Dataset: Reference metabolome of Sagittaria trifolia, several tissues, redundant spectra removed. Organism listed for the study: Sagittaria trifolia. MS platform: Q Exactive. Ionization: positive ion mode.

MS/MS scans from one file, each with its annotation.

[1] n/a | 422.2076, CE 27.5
• (85.029) 41 (C4H5O2+)
• (91.055) 89 (C7H7+)
• (93.070) 131 (C7H9+)
• (95.050) 44 (C6H7O+)
• (103.055) 77 (C8H7+)
• (121.065) 999 (C8H9O+)
• (121.102) 44 (C9H13+)
• (136.076) 160 (C8H10NO+)
• (150.055) 177 (C8H8NO2+)
• (198.092) 74 (C13H12NO+)
• (225.148) 99 (C13H21O3+ (C11H7N3O lost))
• (239.118) 86 (C15H15N2O+ (C9H13NO3 lost))
• (256.139) 182
• (260.222) 69
• (285.123) 93 (C16H17N2O3+ (C8H11NO lost))
• (376.202) 562 (C23H26N3O2+ (CH2O2 lost))
• (377.205) 51
• (404.197) 59 (C24H26N3O3+ (H2O lost))
• (405.181) 539 (C24H25N2O4+ (NH3 lost))
• (422.209) 354 (C24H28N3O4+ precursor)
Annotation: C24H28N3O4+; most likely C24H27N3O4 as [M+H]+. No structure assigned.

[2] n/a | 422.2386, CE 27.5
• (81.071) 316 (C6H9+)
• (85.029) 515 (C4H5O2+)
• (91.055) 300 (C7H7+)
• (93.071) 314 (C7H9+)
• (95.086) 519 (C7H11+)
• (105.070) 344 (C8H9+)
• (107.086) 564 (C8H11+)
• (109.102) 482 (C8H13+)
• (119.086) 519 (C9H11+)
• (121.065) 511 (C8H9O+)
• (121.101) 950 (C9H13+)
• (123.081) 999 (C8H11O+)
• (137.097) 271 (C9H13O+)
• (147.117) 357 (C11H15+)
• (149.096) 340 (C10H13O+)
• (161.133) 539 (C12H17+)
• (179.143) 549 (C12H19O+)
• (181.122) 272 (C11H17O2+)
• (189.127) 431 (C13H17O+)
• (207.138) 948 (C13H19O2+)
• (225.148) 847 (C13H21O3+ (C6H15NO6 lost))
• (243.159) 416 (C13H23O4+ (C6H13NO5 lost))
Annotation: C19H36NO9+; most likely C19H32O9 as [M+NH4]+. No structure assigned.

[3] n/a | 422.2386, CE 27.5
• (55.055) 56 (C4H7+)
• (69.034) 77 (C4H5O+)
• (69.071) 952 (C5H9+)
• (71.050) 71 (C4H7O+)
• (73.066) 104 (C4H9O+)
• (81.071) 51 (C6H9+)
• (83.086) 62 (C6H11+)
• (85.029) 89 (C4H5O2+)
• (97.065) 222 (C6H9O+)
• (99.045) 438 (C5H7O2+)
• (111.081) 707 (C7H11O+)
• (115.076) 854 (C6H11O2+)
• (121.102) 52 (C9H13+)
• (127.112) 48 (C8H15O+)
• (139.112) 417 (C9H15O+)
• (147.044) 87 (C9H7O2+)
• (181.123) 58 (C11H17O2+)
• (199.133) 533 (C11H19O3+)
• (207.138) 58 (C13H19O2+)
• (225.149) 999 (C13H21O3+ (C6H15NO6 lost))
• (226.152) 49
• (243.159) 302 (C13H23O4+ (C6H13NO5 lost))
Annotation: C19H36NO9+; most likely C19H32O9 as [M+NH4]+. No structure assigned.

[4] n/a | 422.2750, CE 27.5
• (55.055) 52 (C4H7+)
• (69.034) 58 (C4H5O+)
• (69.071) 55 (C5H9+)
• (70.066) 48 (C4H8N+)
• (81.071) 53 (C6H9+)
• (85.029) 132 (C4H5O2+)
• (95.086) 59 (C7H11+)
• (97.029) 63 (C5H5O2+)
• (109.101) 54 (C8H13+)
• (224.201) 423 (C14H26NO+ (C6H14O7 lost))
• (242.211) 375 (C14H28NO2+ (C6H12O6 lost))
• (260.222) 999 (C14H30NO3+ (C6H10O5 lost))
• (261.226) 45
• (422.275) 273 (C20H40NO8+ precursor)
Annotation: Ion formula probably C20H40NO8+.

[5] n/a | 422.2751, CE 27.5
• (55.055) 43 (C4H7+)
• (67.055) 40 (C5H7+)
• (69.034) 68 (C4H5O+)
• (69.071) 69 (C5H9+)
• (70.066) 46 (C4H8N+)
• (81.071) 57 (C6H9+)
• (83.086) 54 (C6H11+)
• (85.029) 152 (C4H5O2+)
• (95.086) 53 (C7H11+)
• (97.029) 65 (C5H5O2+)
• (109.101) 45 (C8H13+)
• (224.201) 396 (C14H26NO+ (C6H14O7 lost))
• (242.211) 447 (C14H28NO2+ (C6H12O6 lost))
• (260.222) 999 (C14H30NO3+ (C6H10O5 lost))
• (261.225) 42
• (422.275) 276 (C20H40NO8+ precursor)
Annotation: Ion formula probably C20H40NO8+.

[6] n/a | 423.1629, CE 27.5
• (79.055) 20 (C6H7+)
• (81.070) 20 (C6H9+)
• (91.055) 26 (C7H7+)
• (93.070) 50 (C7H9+)
• (95.050) 13 (C6H7O+)
• (107.086) 37 (C8H11+)
• (185.042) 22 (C6H10NaO5+)
• (243.046) 17
• (243.136) 19 (C14H20NaO2+ (C5H8O7 lost))
• (261.146) 188 (C14H22NaO3+ (C5H6O6 lost))
• (271.042) 28
• (287.037) 56 (C9H12NaO9+ (C10H16 lost))
• (289.053) 46 (C9H14NaO9+ (C10H14 lost))
• (335.181) 11
• (337.162) 41 (C16H26NaO6+ (C3H2O3 lost))
• (353.160) 13 (C18H25O7+ (CH3NaO2 lost))
• (379.173) 257 (C18H28NaO7+ (CO2 lost))
• (380.174) 15
• (423.162) 999 (C19H28NaO9+ precursor)
Annotation: C19H28NaO9+; most likely C19H28O9 as [M+Na]+. No structure assigned.

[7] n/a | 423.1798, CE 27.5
• (61.012) 72 (C2H5S+)
• (72.045) 114 (C3H6NO+)
• (78.038) 176 (C2H8NS+)
• (85.029) 101 (C4H5O2+)
• (88.022) 55 (C3H6NS+)
• (99.045) 58 (C5H7O2+)
• (102.038) 260 (C4H8NS+)
• (103.040) 170 (C4H7O3+)
• (109.029) 59 (C6H5O2+)
• (120.048) 58 (C4H10NOS+)
• (126.055) 226 (C6H8NO2+)
• (127.039) 54 (C6H7O3+)
• (131.064) 125 (C5H11N2S+)
• (132.048) 148 (C5H10NOS+)
• (142.087) 55 (C7H12NO2+)
• (149.074) 559 (C5H13N2OS+)
• (159.059) 56 (C6H11N2OS+)
• (180.065) 139 (C9H10NO3+)
• (261.127) 49 (C11H21N2O3S+ (C6H10O5 lost))
• (293.117) 999 (C11H21N2O5S+ (C6H10O3 lost))
• (294.120) 45
• (405.169) 301 (C17H29N2O7S+ (H2O lost))
Annotation: C17H31N2O8S+; most likely C17H30N2O8S as [M+H]+. No structure assigned.
Ranked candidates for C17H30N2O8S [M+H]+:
11% CC(C)(CO)C(O)C(=O)NCCC(=O)NCCSC(=O)CC(O)CCC(=O)O
5% CC(O)(CC(=O)O)CC(=O)SCCNC(=O)CCNC(=O)C(O)C(C)(C)CO (in silico)
84% something else

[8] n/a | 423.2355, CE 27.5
• (295.152) 210 (C14H24NaO5+ (C7H12O2 lost))
• (296.155) 11
• (423.235) 999 (C21H36NaO7+ precursor)
Annotation: The ion is C21H36NaO7+.
